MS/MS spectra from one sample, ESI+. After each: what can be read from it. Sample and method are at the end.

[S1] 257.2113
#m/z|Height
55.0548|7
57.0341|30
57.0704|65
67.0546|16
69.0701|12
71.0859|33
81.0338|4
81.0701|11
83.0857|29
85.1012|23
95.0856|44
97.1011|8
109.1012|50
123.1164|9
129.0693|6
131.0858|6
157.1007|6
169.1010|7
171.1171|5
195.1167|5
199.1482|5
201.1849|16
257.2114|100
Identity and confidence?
Lipid MG 12:0 (C15H30O4, [M+H-H2O]+), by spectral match. The spectrum gives chain length, not branching or attachment site. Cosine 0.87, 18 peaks. It comes off at 293 s.
Annotated peaks: 55.0548 C4H7+; 57.0341 C3H5O+; 57.0704 C4H9+; 67.0546 C5H7+ (C10H22O3 lost); 69.0701 C5H9+ (C10H20O3 lost); 71.0859 C5H11+ (C10H18O3 lost); 81.0701 C6H9+ (C9H20O3 lost); 83.0857 C6H11+ (C9H18O3 lost); 85.1012 C6H13+ (C9H16O3 lost); 95.0856 C7H11+ (C8H18O3 lost); 97.1011 C7H13+ (C8H16O3 lost); 109.1012 C8H13+ (C7H16O3 lost); 123.1164 C9H15+ (C6H14O3 lost); 201.1849 C12H25O2+ (C3H4O lost); 257.2114 C15H29O3+ precursor

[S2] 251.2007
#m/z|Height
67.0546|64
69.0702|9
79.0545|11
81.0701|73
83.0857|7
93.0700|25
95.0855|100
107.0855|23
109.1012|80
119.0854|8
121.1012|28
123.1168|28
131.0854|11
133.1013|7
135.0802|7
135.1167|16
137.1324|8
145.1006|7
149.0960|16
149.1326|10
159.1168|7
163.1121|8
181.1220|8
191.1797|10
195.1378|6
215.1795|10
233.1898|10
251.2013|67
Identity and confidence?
Composition C16H27O2+; not identified further. Estimated probability 1.00. It comes off at 285 s.
Annotated peaks: 67.0546 C5H7+ (C11H20O2 lost); 69.0702 C5H9+ (C11H18O2 lost); 79.0545 C6H7+ (C10H20O2 lost); 81.0701 C6H9+ (C10H18O2 lost); 83.0857 C6H11+ (C10H16O2 lost); 93.0700 C7H9+ (C9H18O2 lost); 95.0855 C7H11+ (C9H16O2 lost); 107.0855 C8H11+ (C8H16O2 lost); 109.1012 C8H13+ (C8H14O2 lost); 119.0854 C9H11+ (C7H16O2 lost); 123.1168 C9H15+ (C7H12O2 lost); 131.0854 C10H11+ (C6H16O2 lost); 133.1013 C10H13+ (C6H14O2 lost); 135.0802 C9H11O+ (C7H16O lost); 135.1167 C10H15+ (C6H12O2 lost); 137.1324 C10H17+ (C6H10O2 lost); 149.0960 C10H13O+ (C6H14O lost); 149.1326 C11H17+ (C5H10O2 lost); 163.1121 C11H15O+ (C5H12O lost); 181.1220 C11H17O2+ (C5H10 lost); 191.1797 C14H23+ (C2H4O2 lost); 195.1378 C12H19O2+ (C4H8 lost); 215.1795 C16H23+ (2 H2O lost); 233.1898 C16H25O+ (H2O lost); 251.2013 C16H27O2+ precursor

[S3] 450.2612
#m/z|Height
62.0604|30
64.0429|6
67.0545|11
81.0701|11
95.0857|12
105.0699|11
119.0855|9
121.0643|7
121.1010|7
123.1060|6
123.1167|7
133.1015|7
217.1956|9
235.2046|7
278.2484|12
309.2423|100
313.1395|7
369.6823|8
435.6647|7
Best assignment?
[M+H]+ of LPE 16:2, C21H40NO7P (rule-based lipid annotation). It comes off at 281 s.
Annotated peaks: 62.0604 C2H8NO+; 67.0545 C5H7+; 81.0701 C6H9+; 95.0857 C7H11+; 105.0699 C8H9+; 119.0855 C9H11+; 121.0643 C8H9O+; 123.1167 C9H15+; 133.1015 C10H13+; 217.1956 C16H25+; 278.2484 C18H32NO+ (C3H9O6P lost); 309.2423 C19H33O3+ (C2H8NO4P lost)

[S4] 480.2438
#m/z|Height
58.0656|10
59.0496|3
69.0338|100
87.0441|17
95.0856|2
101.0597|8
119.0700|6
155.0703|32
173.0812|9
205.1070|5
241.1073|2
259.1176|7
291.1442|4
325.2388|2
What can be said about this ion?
Composition C21H38NO11+; not identified further. Estimated probability 0.99. It comes off at 293 s.
Annotated peaks: 69.0338 C4H5O+; 87.0441 C4H7O2+; 101.0597 C5H9O2+; 119.0700 C5H11O3+; 155.0703 C8H11O3+; 173.0812 C8H13O4+; 205.1070 C9H17O5+; 259.1176 C12H19O6+; 291.1442 C13H23O7+ (C8H15NO4 lost)

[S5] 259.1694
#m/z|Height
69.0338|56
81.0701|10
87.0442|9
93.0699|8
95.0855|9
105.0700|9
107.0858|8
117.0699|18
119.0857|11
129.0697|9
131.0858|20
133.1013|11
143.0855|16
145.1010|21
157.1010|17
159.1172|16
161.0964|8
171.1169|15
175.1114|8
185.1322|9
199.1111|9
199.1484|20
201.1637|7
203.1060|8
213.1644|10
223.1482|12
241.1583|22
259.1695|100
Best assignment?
Composition C17H23O2+; not identified further. Estimated probability 1.00. It comes off at 294 s.
Annotated peaks: 69.0338 C4H5O+ (C13H18O lost); 81.0701 C6H9+ (C11H14O2 lost); 87.0442 C4H7O2+ (C13H16 lost); 93.0699 C7H9+ (C10H14O2 lost); 95.0855 C7H11+ (C10H12O2 lost); 105.0700 C8H9+ (C9H14O2 lost); 107.0858 C8H11+ (C9H12O2 lost); 117.0699 C9H9+ (C8H14O2 lost); 119.0857 C9H11+ (C8H12O2 lost); 129.0697 C10H9+ (C7H14O2 lost); 131.0858 C10H11+ (C7H12O2 lost); 133.1013 C10H13+ (C7H10O2 lost); 143.0855 C11H11+ (C6H12O2 lost); 145.1010 C11H13+ (C6H10O2 lost); 157.1010 C12H13+ (C5H10O2 lost); 159.1172 C12H15+ (C5H8O2 lost); 161.0964 C11H13O+ (C6H10O lost); 171.1169 C13H15+ (C4H8O2 lost); 175.1114 C12H15O+ (C5H8O lost); 185.1322 C14H17+ (C3H6O2 lost); 199.1111 C14H15O+ (C3H8O lost); 199.1484 C15H19+ (C2H4O2 lost); 201.1637 C15H21+ (C2H2O2 lost); 203.1060 C13H15O2+ (C4H8 lost); 213.1644 C16H21+ (CH2O2 lost); 223.1482 C17H19+ (2 H2O lost); 241.1583 C17H21O+ (H2O lost); 259.1695 C17H23O2+ precursor

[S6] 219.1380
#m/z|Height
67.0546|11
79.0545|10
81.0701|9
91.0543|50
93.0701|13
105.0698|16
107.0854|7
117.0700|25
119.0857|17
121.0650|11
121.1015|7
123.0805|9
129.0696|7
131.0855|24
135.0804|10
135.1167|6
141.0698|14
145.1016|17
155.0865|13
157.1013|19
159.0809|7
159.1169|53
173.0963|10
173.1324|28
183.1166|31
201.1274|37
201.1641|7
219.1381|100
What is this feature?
Composition C14H19O2+; not identified further. Estimated probability 1.00. It comes off at 268 s.
Annotated peaks: 67.0546 C5H7+ (C9H12O2 lost); 79.0545 C6H7+ (C8H12O2 lost); 81.0701 C6H9+ (C8H10O2 lost); 91.0543 C7H7+ (C7H12O2 lost); 93.0701 C7H9+ (C7H10O2 lost); 105.0698 C8H9+ (C6H10O2 lost); 107.0854 C8H11+ (C6H8O2 lost); 117.0700 C9H9+ (C5H10O2 lost); 119.0857 C9H11+ (C5H8O2 lost); 121.0650 C8H9O+ (C6H10O lost); 123.0805 C8H11O+ (C6H8O lost); 129.0696 C10H9+ (C4H10O2 lost); 131.0855 C10H11+ (C4H8O2 lost); 135.0804 C9H11O+ (C5H8O lost); 135.1167 C10H15+ (C4H4O2 lost); 141.0698 C11H9+ (C3H10O2 lost); 145.1016 C11H13+ (C3H6O2 lost); 155.0865 C12H11+ (C2H8O2 lost); 157.1013 C12H13+ (C2H6O2 lost); 159.0809 C11H11O+ (C3H8O lost); 159.1169 C12H15+ (C2H4O2 lost); 173.0963 C12H13O+ (C2H6O lost); 173.1324 C13H17+ (CH2O2 lost); 183.1166 C14H15+ (2 H2O lost); 201.1274 C14H17O+ (H2O lost); 219.1381 C14H19O2+ precursor

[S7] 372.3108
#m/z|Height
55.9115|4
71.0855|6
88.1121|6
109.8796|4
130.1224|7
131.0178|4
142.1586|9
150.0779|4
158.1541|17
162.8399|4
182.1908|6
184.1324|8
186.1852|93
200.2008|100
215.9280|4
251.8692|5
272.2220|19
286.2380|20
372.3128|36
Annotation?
Ion formula probably C21H42NO4+. Estimated probability 0.76. It comes off at 269 s.
Annotated peaks: 71.0855 C5H11+; 88.1121 C5H14N+; 130.1224 C7H16NO+; 142.1586 C9H20N+; 158.1541 C9H20NO+; 182.1908 C12H24N+ (C9H18O4 lost); 184.1324 C10H18NO2+ (C11H24O2 lost); 186.1852 C11H24NO+ (C10H18O3 lost); 200.2008 C12H26NO+ (C9H16O3 lost); 272.2220 C15H30NO3+ (C6H12O lost); 286.2380 C16H32NO3+ (C5H10O lost); 372.3128 C21H42NO4+ precursor

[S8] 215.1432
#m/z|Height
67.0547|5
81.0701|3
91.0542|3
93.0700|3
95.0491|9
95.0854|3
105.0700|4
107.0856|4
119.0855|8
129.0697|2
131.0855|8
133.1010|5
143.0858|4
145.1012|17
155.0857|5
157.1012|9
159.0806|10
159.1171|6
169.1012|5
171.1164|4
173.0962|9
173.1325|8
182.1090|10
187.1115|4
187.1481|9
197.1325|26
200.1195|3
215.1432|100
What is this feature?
Composition C15H19O+; not identified further. Estimated probability 1.00. It comes off at 285 s.
Annotated peaks: 67.0547 C5H7+ (C10H12O lost); 81.0701 C6H9+ (C9H10O lost); 91.0542 C7H7+ (C8H12O lost); 93.0700 C7H9+ (C8H10O lost); 95.0491 C6H7O+ (C9H12 lost); 95.0854 C7H11+ (C8H8O lost); 105.0700 C8H9+ (C7H10O lost); 107.0856 C8H11+ (C7H8O lost); 119.0855 C9H11+ (C6H8O lost); 129.0697 C10H9+ (C5H10O lost); 131.0855 C10H11+ (C5H8O lost); 133.1010 C10H13+ (C5H6O lost); 143.0858 C11H11+ (C4H8O lost); 145.1012 C11H13+ (C4H6O lost); 155.0857 C12H11+ (C3H8O lost); 157.1012 C12H13+ (C3H6O lost); 159.0806 C11H11O+ (C4H8 lost); 159.1171 C12H15+ (C3H4O lost); 169.1012 C13H13+ (C2H6O lost); 171.1164 C13H15+ (C2H4O lost); 173.0962 C12H13O+ (C3H6 lost); 173.1325 C13H17+ (C2H2O lost); 182.1090 C14H14+•; 187.1115 C13H15O+ (C2H4 lost); 187.1481 C14H19+ (CO lost); 197.1325 C15H17+ (H2O lost); 200.1195 C14H16O+•; 215.1432 C15H19O+ precursor

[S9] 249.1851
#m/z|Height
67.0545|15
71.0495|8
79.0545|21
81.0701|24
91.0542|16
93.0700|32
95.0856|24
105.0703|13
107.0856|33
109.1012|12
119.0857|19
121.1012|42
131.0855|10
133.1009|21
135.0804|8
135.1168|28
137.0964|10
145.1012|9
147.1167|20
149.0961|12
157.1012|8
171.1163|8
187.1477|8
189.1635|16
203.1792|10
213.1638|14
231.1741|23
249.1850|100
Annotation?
Composition C16H25O2+; not identified further. Estimated probability 1.00. It comes off at 270 s.
Annotated peaks: 67.0545 C5H7+ (C11H18O2 lost); 71.0495 C4H7O+ (C12H18O lost); 79.0545 C6H7+ (C10H18O2 lost); 81.0701 C6H9+ (C10H16O2 lost); 91.0542 C7H7+ (C9H18O2 lost); 93.0700 C7H9+ (C9H16O2 lost); 95.0856 C7H11+ (C9H14O2 lost); 105.0703 C8H9+ (C8H16O2 lost); 107.0856 C8H11+ (C8H14O2 lost); 109.1012 C8H13+ (C8H12O2 lost); 119.0857 C9H11+ (C7H14O2 lost); 131.0855 C10H11+ (C6H14O2 lost); 133.1009 C10H13+ (C6H12O2 lost); 135.0804 C9H11O+ (C7H14O lost); 135.1168 C10H15+ (C6H10O2 lost); 137.0964 C9H13O+ (C7H12O lost); 145.1012 C11H13+ (C5H12O2 lost); 147.1167 C11H15+ (C5H10O2 lost); 149.0961 C10H13O+ (C6H12O lost); 171.1163 C13H15+ (C3H10O2 lost); 187.1477 C14H19+ (C2H6O2 lost); 189.1635 C14H21+ (C2H4O2 lost); 203.1792 C15H23+ (CH2O2 lost); 213.1638 C16H21+ (2 H2O lost); 231.1741 C16H23O+ (H2O lost); 249.1850 C16H25O2+ precursor

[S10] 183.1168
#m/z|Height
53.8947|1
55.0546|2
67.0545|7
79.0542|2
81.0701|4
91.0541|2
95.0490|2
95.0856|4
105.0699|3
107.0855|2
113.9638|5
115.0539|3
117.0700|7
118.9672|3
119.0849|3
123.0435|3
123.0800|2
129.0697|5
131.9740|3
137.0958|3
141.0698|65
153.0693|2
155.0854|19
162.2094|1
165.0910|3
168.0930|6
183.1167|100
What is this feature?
Composition C14H15+; not identified further. Estimated probability 1.00. It comes off at 289 s.
Annotated peaks: 67.0545 C5H7+ (C9H8 lost); 81.0701 C6H9+ (C8H6 lost); 95.0856 C7H11+ (C7H4 lost); 105.0699 C8H9+ (C6H6 lost); 115.0539 C9H7+ (C5H8 lost); 117.0700 C9H9+ (C5H6 lost); 129.0697 C10H9+ (C4H6 lost); 141.0698 C11H9+ (C3H6 lost); 155.0854 C12H11+ (C2H4 lost); 183.1167 C14H15+ precursor

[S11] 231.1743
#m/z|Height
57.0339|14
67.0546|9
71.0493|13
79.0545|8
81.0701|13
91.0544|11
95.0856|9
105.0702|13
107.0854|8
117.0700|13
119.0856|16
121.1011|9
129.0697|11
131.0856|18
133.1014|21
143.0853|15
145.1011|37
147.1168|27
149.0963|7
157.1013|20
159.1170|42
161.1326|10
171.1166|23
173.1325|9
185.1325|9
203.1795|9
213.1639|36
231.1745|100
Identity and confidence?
Composition C16H23O+; not identified further. Estimated probability 1.00. It comes off at 280 s.
Annotated peaks: 57.0339 C3H5O+ (C13H18 lost); 67.0546 C5H7+ (C11H16O lost); 71.0493 C4H7O+ (C12H16 lost); 79.0545 C6H7+ (C10H16O lost); 81.0701 C6H9+ (C10H14O lost); 91.0544 C7H7+ (C9H16O lost); 95.0856 C7H11+ (C9H12O lost); 105.0702 C8H9+ (C8H14O lost); 107.0854 C8H11+ (C8H12O lost); 117.0700 C9H9+ (C7H14O lost); 119.0856 C9H11+ (C7H12O lost); 129.0697 C10H9+ (C6H14O lost); 131.0856 C10H11+ (C6H12O lost); 133.1014 C10H13+ (C6H10O lost); 143.0853 C11H11+ (C5H12O lost); 145.1011 C11H13+ (C5H10O lost); 147.1168 C11H15+ (C5H8O lost); 149.0963 C10H13O+ (C6H10 lost); 157.1013 C12H13+ (C4H10O lost); 159.1170 C12H15+ (C4H8O lost); 161.1326 C12H17+ (C4H6O lost); 171.1166 C13H15+ (C3H8O lost); 173.1325 C13H17+ (C3H6O lost); 185.1325 C14H17+ (C2H6O lost); 203.1795 C15H23+ (CO lost); 213.1639 C16H21+ (H2O lost); 231.1745 C16H23O+ precursor

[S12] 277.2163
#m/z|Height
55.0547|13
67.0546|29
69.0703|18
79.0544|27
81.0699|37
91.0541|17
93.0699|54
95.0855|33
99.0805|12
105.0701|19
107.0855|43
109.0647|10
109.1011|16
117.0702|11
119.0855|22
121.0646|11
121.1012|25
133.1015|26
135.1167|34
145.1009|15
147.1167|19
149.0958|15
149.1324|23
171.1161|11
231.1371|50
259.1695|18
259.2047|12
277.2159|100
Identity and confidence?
Composition C18H29O2+; not identified further. Estimated probability 1.00. It comes off at 297 s.
Annotated peaks: 55.0547 C4H7+; 67.0546 C5H7+; 69.0703 C5H9+; 79.0544 C6H7+ (C12H22O2 lost); 81.0699 C6H9+ (C12H20O2 lost); 91.0541 C7H7+ (C11H22O2 lost); 93.0699 C7H9+ (C11H20O2 lost); 95.0855 C7H11+ (C11H18O2 lost); 99.0805 C6H11O+ (C12H18O lost); 105.0701 C8H9+ (C10H20O2 lost); 107.0855 C8H11+ (C10H18O2 lost); 109.0647 C7H9O+ (C11H20O lost); 109.1011 C8H13+ (C10H16O2 lost); 117.0702 C9H9+ (C9H20O2 lost); 119.0855 C9H11+ (C9H18O2 lost); 121.0646 C8H9O+ (C10H20O lost); 133.1015 C10H13+ (C8H16O2 lost); 135.1167 C10H15+ (C8H14O2 lost); 145.1009 C11H13+ (C7H16O2 lost); 147.1167 C11H15+ (C7H14O2 lost); 149.0958 C10H13O+ (C8H16O lost); 149.1324 C11H17+ (C7H12O2 lost); 277.2159 C18H29O2+ precursor

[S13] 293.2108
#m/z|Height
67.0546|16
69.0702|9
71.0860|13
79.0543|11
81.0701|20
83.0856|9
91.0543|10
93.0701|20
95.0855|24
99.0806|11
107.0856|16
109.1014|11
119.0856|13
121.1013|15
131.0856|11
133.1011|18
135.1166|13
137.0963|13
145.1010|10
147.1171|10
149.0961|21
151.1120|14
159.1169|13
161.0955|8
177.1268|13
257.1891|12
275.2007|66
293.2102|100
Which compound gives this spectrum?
Composition C18H29O3+; not identified further. Estimated probability 1.00. It comes off at 290 s.
Annotated peaks: 67.0546 C5H7+; 69.0702 C5H9+; 71.0860 C5H11+; 79.0543 C6H7+; 81.0701 C6H9+; 83.0856 C6H11+; 91.0543 C7H7+; 93.0701 C7H9+; 95.0855 C7H11+ (C11H18O3 lost); 99.0806 C6H11O+ (C12H18O2 lost); 107.0856 C8H11+ (C10H18O3 lost); 109.1014 C8H13+ (C10H16O3 lost); 119.0856 C9H11+ (C9H18O3 lost); 131.0856 C10H11+ (C8H18O3 lost); 133.1011 C10H13+ (C8H16O3 lost); 135.1166 C10H15+ (C8H14O3 lost); 137.0963 C9H13O+ (C9H16O2 lost); 145.1010 C11H13+ (C7H16O3 lost); 147.1171 C11H15+ (C7H14O3 lost); 149.0961 C10H13O+ (C8H16O2 lost); 151.1120 C10H15O+ (C8H14O2 lost); 159.1169 C12H15+ (C6H14O3 lost); 161.0955 C11H13O+ (C7H16O2 lost); 177.1268 C12H17O+ (C6H12O2 lost); 257.1891 C18H25O+ (2 H2O lost); 275.2007 C18H27O2+ (H2O lost); 293.2102 C18H29O3+ precursor

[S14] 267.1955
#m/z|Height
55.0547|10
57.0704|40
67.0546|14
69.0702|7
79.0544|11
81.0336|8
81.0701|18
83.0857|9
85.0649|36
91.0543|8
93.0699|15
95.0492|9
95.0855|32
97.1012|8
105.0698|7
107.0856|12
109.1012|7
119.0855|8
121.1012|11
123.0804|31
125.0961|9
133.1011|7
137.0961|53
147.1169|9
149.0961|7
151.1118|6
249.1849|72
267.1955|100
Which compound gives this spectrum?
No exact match. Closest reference: FA 18:2;O3 ([M+H-2H2O]+ 293.2111), shifted by -26.0157 (-C2H2). Ion formula C16H27O3+. The scaffold is a hypothesis. It comes off at 290 s.
Annotated peaks: 55.0547 C4H7+; 57.0704 C4H9+; 67.0546 C5H7+; 69.0702 C5H9+ (C11H18O3 lost); 79.0544 C6H7+ (C10H20O3 lost); 81.0336 C5H5O+ (C11H22O2 lost); 81.0701 C6H9+ (C10H18O3 lost); 83.0857 C6H11+ (C10H16O3 lost); 91.0543 C7H7+ (C9H20O3 lost); 93.0699 C7H9+ (C9H18O3 lost); 95.0492 C6H7O+ (C10H20O2 lost); 95.0855 C7H11+ (C9H16O3 lost); 97.1012 C7H13+ (C9H14O3 lost); 105.0698 C8H9+ (C8H18O3 lost); 107.0856 C8H11+ (C8H16O3 lost); 109.1012 C8H13+ (C8H14O3 lost); 119.0855 C9H11+ (C7H16O3 lost); 123.0804 C8H11O+ (C8H16O2 lost); 125.0961 C8H13O+ (C8H14O2 lost); 133.1011 C10H13+ (C6H14O3 lost); 137.0961 C9H13O+ (C7H14O2 lost); 147.1169 C11H15+ (C5H12O3 lost); 149.0961 C10H13O+ (C6H14O2 lost); 151.1118 C10H15O+ (C6H12O2 lost); 249.1849 C16H25O2+ (H2O lost); 267.1955 C16H27O3+ precursor

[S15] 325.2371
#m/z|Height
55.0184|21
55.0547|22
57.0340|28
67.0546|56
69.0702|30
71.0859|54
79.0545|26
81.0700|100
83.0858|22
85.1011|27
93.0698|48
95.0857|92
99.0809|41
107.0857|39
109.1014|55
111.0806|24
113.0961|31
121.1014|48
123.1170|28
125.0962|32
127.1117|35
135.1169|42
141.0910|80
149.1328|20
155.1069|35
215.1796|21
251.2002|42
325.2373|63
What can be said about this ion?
Composition C19H33O4+; not identified further. Estimated probability 0.99. It comes off at 280 s.
Annotated peaks: 55.0184 C3H3O+; 55.0547 C4H7+; 57.0340 C3H5O+; 67.0546 C5H7+; 69.0702 C5H9+; 71.0859 C5H11+; 79.0545 C6H7+; 81.0700 C6H9+; 83.0858 C6H11+; 85.1011 C6H13+; 93.0698 C7H9+; 95.0857 C7H11+; 99.0809 C6H11O+; 107.0857 C8H11+; 109.1014 C8H13+; 111.0806 C7H11O+; 113.0961 C7H13O+; 123.1170 C9H15+; 125.0962 C8H13O+; 127.1117 C8H15O+ (C11H18O3 lost); 135.1169 C10H15+ (C9H18O4 lost); 141.0910 C8H13O2+ (C11H20O2 lost); 149.1328 C11H17+ (C8H16O4 lost); 155.1069 C9H15O2+ (C10H18O2 lost); 215.1796 C16H23+ (C3H10O4 lost); 251.2002 C16H27O2+ (C3H6O2 lost); 325.2373 C19H33O4+ precursor

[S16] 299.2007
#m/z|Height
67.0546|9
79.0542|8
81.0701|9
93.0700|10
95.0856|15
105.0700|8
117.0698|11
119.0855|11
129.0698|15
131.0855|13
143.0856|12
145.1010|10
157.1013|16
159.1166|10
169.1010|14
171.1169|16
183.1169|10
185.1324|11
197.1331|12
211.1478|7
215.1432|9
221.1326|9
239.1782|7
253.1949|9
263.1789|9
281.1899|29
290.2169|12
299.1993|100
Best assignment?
Composition C20H27O2+; not identified further. Estimated probability 1.00. It comes off at 275 s.
Annotated peaks: 67.0546 C5H7+; 79.0542 C6H7+; 81.0701 C6H9+; 93.0700 C7H9+; 95.0856 C7H11+; 105.0700 C8H9+ (C12H18O2 lost); 117.0698 C9H9+ (C11H18O2 lost); 119.0855 C9H11+ (C11H16O2 lost); 129.0698 C10H9+ (C10H18O2 lost); 131.0855 C10H11+ (C10H16O2 lost); 143.0856 C11H11+ (C9H16O2 lost); 145.1010 C11H13+ (C9H14O2 lost); 157.1013 C12H13+ (C8H14O2 lost); 159.1166 C12H15+ (C8H12O2 lost); 169.1010 C13H13+ (C7H14O2 lost); 171.1169 C13H15+ (C7H12O2 lost); 183.1169 C14H15+ (C6H12O2 lost); 185.1324 C14H17+ (C6H10O2 lost); 197.1331 C15H17+ (C5H10O2 lost); 211.1478 C16H19+ (C4H8O2 lost); 215.1432 C15H19O+ (C5H8O lost); 221.1326 C17H17+ (C3H10O2 lost); 253.1949 C19H25+ (CH2O2 lost); 263.1789 C20H23+ (2 H2O lost); 281.1899 C20H25O+ (H2O lost); 299.1993 C20H27O2+ precursor

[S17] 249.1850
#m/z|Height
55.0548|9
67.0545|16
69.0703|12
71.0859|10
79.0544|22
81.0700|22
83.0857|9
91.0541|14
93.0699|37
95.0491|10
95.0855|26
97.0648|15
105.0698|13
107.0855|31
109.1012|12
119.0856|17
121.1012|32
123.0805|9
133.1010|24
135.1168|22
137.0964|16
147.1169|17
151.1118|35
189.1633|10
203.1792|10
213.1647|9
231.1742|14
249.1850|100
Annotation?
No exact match. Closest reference: FA 18:4 ([M+H]+ 277.2162), shifted by -28.0313 (-C2H4). Ion C16H25O2+, neutral C16H24O2. Probably C2H4 fewer (chain two carbons shorter); the site is not known. The formula is firmer than the structure. May be an in-source fragment of S14. It comes off at 293 s.
Annotated peaks: 55.0548 C4H7+ (C12H18O2 lost); 67.0545 C5H7+ (C11H18O2 lost); 69.0703 C5H9+ (C11H16O2 lost); 71.0859 C5H11+ (C11H14O2 lost); 79.0544 C6H7+ (C10H18O2 lost); 81.0700 C6H9+ (C10H16O2 lost); 83.0857 C6H11+ (C10H14O2 lost); 91.0541 C7H7+ (C9H18O2 lost); 93.0699 C7H9+ (C9H16O2 lost); 95.0491 C6H7O+ (C10H18O lost); 95.0855 C7H11+ (C9H14O2 lost); 97.0648 C6H9O+ (C10H16O lost); 105.0698 C8H9+ (C8H16O2 lost); 107.0855 C8H11+ (C8H14O2 lost); 109.1012 C8H13+ (C8H12O2 lost); 119.0856 C9H11+ (C7H14O2 lost); 123.0805 C8H11O+ (C8H14O lost); 133.1010 C10H13+ (C6H12O2 lost); 135.1168 C10H15+ (C6H10O2 lost); 137.0964 C9H13O+ (C7H12O lost); 147.1169 C11H15+ (C5H10O2 lost); 151.1118 C10H15O+ (C6H10O lost); 231.1742 C16H23O+ (H2O lost); 249.1850 C16H25O2+ precursor

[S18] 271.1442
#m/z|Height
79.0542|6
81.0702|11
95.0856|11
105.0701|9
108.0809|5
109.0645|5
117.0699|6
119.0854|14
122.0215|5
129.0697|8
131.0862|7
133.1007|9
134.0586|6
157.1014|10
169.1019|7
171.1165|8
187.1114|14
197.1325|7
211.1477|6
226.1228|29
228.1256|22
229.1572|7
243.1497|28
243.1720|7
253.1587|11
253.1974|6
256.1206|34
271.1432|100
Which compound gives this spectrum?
Likely formula C16H18N2O2 ([M+H]+, ion C16H19N2O2+). Estimated probability 0.91. It comes off at 282 s.
Annotated peaks: 79.0542 C6H7+ (C10H12N2O2 lost); 81.0702 C6H9+ (C10H10N2O2 lost); 95.0856 C7H11+ (C9H8N2O2 lost); 105.0701 C8H9+ (C8H10N2O2 lost); 108.0809 C7H10N+ (C9H9NO2 lost); 109.0645 C7H9O+ (C9H10N2O lost); 117.0699 C9H9+ (C7H10N2O2 lost); 119.0854 C9H11+ (C7H8N2O2 lost); 129.0697 C10H9+ (C6H10N2O2 lost); 131.0862 C10H11+ (C6H8N2O2 lost); 133.1007 C10H13+ (C6H6N2O2 lost); 157.1014 C12H13+ (C4H6N2O2 lost); 169.1019 C13H13+ (C3H6N2O2 lost); 171.1165 C13H15+ (C3H4N2O2 lost); 187.1114 C13H15O+ (C3H4N2O lost); 197.1325 C15H17+ (CH2N2O2 lost); 226.1228 C15H16NO+ (CH3NO lost); 228.1256 C14H16N2O+•; 243.1497 C15H19N2O+ (CO lost); 256.1206 C15H16N2O2+•; 271.1432 C16H19N2O2+ precursor

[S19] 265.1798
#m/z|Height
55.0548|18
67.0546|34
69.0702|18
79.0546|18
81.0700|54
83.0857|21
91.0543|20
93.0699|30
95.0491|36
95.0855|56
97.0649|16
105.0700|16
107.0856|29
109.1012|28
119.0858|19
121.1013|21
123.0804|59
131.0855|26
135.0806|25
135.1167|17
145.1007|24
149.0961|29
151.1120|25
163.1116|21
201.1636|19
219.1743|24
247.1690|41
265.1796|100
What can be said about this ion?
Composition C16H25O3+; not identified further. Estimated probability 1.00. It comes off at 290 s.
Annotated peaks: 55.0548 C4H7+; 67.0546 C5H7+ (C11H18O3 lost); 69.0702 C5H9+ (C11H16O3 lost); 79.0546 C6H7+ (C10H18O3 lost); 81.0700 C6H9+ (C10H16O3 lost); 83.0857 C6H11+ (C10H14O3 lost); 91.0543 C7H7+ (C9H18O3 lost); 93.0699 C7H9+ (C9H16O3 lost); 95.0491 C6H7O+ (C10H18O2 lost); 95.0855 C7H11+ (C9H14O3 lost); 97.0649 C6H9O+ (C10H16O2 lost); 105.0700 C8H9+ (C8H16O3 lost); 107.0856 C8H11+ (C8H14O3 lost); 109.1012 C8H13+ (C8H12O3 lost); 119.0858 C9H11+ (C7H14O3 lost); 123.0804 C8H11O+ (C8H14O2 lost); 131.0855 C10H11+ (C6H14O3 lost); 135.0806 C9H11O+ (C7H14O2 lost); 135.1167 C10H15+ (C6H10O3 lost); 145.1007 C11H13+ (C5H12O3 lost); 149.0961 C10H13O+ (C6H12O2 lost); 151.1120 C10H15O+ (C6H10O2 lost); 163.1116 C11H15O+ (C5H10O2 lost); 201.1636 C15H21+ (CH2O2 + H2O lost); 219.1743 C15H23O+ (CH2O2 lost); 247.1690 C16H23O2+ (H2O lost); 265.1796 C16H25O3+ precursor

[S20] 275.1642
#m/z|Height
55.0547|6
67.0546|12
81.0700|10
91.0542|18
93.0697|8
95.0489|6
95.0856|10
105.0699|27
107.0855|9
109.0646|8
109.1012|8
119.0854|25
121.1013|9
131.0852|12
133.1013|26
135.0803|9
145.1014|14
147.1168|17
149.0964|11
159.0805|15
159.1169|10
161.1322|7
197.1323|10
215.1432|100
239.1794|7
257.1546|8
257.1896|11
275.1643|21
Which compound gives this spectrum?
Composition C17H23O3+; not identified further. Estimated probability 1.00. It comes off at 287 s.
Annotated peaks: 55.0547 C4H7+; 67.0546 C5H7+; 81.0700 C6H9+ (C11H14O3 lost); 91.0542 C7H7+ (C10H16O3 lost); 93.0697 C7H9+ (C10H14O3 lost); 95.0489 C6H7O+ (C11H16O2 lost); 95.0856 C7H11+ (C10H12O3 lost); 105.0699 C8H9+ (C9H14O3 lost); 107.0855 C8H11+ (C9H12O3 lost); 109.0646 C7H9O+ (C10H14O2 lost); 109.1012 C8H13+ (C9H10O3 lost); 119.0854 C9H11+ (C8H12O3 lost); 131.0852 C10H11+ (C7H12O3 lost); 133.1013 C10H13+ (C7H10O3 lost); 135.0803 C9H11O+ (C8H12O2 lost); 145.1014 C11H13+ (C6H10O3 lost); 147.1168 C11H15+ (C6H8O3 lost); 149.0964 C10H13O+ (C7H10O2 lost); 159.0805 C11H11O+ (C6H12O2 lost); 159.1169 C12H15+ (C5H8O3 lost); 161.1322 C12H17+ (C5H6O3 lost); 197.1323 C15H17+ (C2H6O3 lost); 215.1432 C15H19O+ (C2H4O2 lost); 257.1546 C17H21O2+ (H2O lost); 275.1643 C17H23O3+ precursor

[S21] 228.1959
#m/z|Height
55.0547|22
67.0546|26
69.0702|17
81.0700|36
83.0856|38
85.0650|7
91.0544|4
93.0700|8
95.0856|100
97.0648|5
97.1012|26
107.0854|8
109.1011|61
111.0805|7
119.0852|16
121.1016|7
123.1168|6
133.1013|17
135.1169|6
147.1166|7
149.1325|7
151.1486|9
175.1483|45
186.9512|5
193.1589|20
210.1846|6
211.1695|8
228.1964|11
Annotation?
Composition C13H26NO2+; not identified further. Estimated probability 1.00. It comes off at 284 s.
Annotated peaks: 55.0547 C4H7+ (C9H19NO2 lost); 67.0546 C5H7+ (C8H19NO2 lost); 69.0702 C5H9+ (C8H17NO2 lost); 81.0700 C6H9+ (C7H17NO2 lost); 83.0856 C6H11+ (C7H15NO2 lost); 85.0650 C5H9O+ (C8H17NO lost); 91.0544 C7H7+ (C6H19NO2 lost); 93.0700 C7H9+ (C6H17NO2 lost); 95.0856 C7H11+ (C6H15NO2 lost); 97.0648 C6H9O+ (C7H17NO lost); 97.1012 C7H13+ (C6H13NO2 lost); 107.0854 C8H11+ (C5H15NO2 lost); 109.1011 C8H13+ (C5H13NO2 lost); 111.0805 C7H11O+ (C6H15NO lost); 119.0852 C9H11+ (C4H15NO2 lost); 123.1168 C9H15+ (C4H11NO2 lost); 133.1013 C10H13+ (C3H13NO2 lost); 135.1169 C10H15+ (C3H11NO2 lost); 147.1166 C11H15+ (C2H11NO2 lost); 149.1325 C11H17+ (C2H9NO2 lost); 151.1486 C11H19+ (C2H7NO2 lost); 175.1483 C13H19+ (2 H2O + NH3 lost); 193.1589 C13H21O+ (H2O + NH3 lost); 210.1846 C13H24NO+ (H2O lost); 211.1695 C13H23O2+ (NH3 lost); 228.1964 C13H26NO2+ precursor

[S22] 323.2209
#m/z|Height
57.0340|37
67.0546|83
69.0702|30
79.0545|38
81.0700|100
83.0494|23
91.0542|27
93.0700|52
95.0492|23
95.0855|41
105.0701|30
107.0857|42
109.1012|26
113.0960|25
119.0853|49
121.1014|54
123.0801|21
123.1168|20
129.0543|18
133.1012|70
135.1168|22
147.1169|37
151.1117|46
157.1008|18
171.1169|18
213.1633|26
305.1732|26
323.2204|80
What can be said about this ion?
Composition C19H31O4+; not identified further. Estimated probability 1.00. It comes off at 283 s.
Annotated peaks: 57.0340 C3H5O+; 67.0546 C5H7+; 69.0702 C5H9+; 79.0545 C6H7+; 81.0700 C6H9+; 83.0494 C5H7O+; 91.0542 C7H7+; 93.0700 C7H9+; 95.0492 C6H7O+; 95.0855 C7H11+; 105.0701 C8H9+; 107.0857 C8H11+; 109.1012 C8H13+; 113.0960 C7H13O+; 119.0853 C9H11+; 123.0801 C8H11O+; 123.1168 C9H15+; 129.0543 C6H9O3+ (C13H22O lost); 133.1012 C10H13+ (C9H18O4 lost); 135.1168 C10H15+ (C9H16O4 lost); 147.1169 C11H15+ (C8H16O4 lost); 151.1117 C10H15O+ (C9H16O3 lost); 157.1008 C12H13+ (C7H18O4 lost); 171.1169 C13H15+ (C6H16O4 lost); 213.1633 C16H21+ (C3H10O4 lost); 323.2204 C19H31O4+ precursor

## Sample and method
Source given for the study: environmental samples
Mass spectrometer: Q Exactive
Method: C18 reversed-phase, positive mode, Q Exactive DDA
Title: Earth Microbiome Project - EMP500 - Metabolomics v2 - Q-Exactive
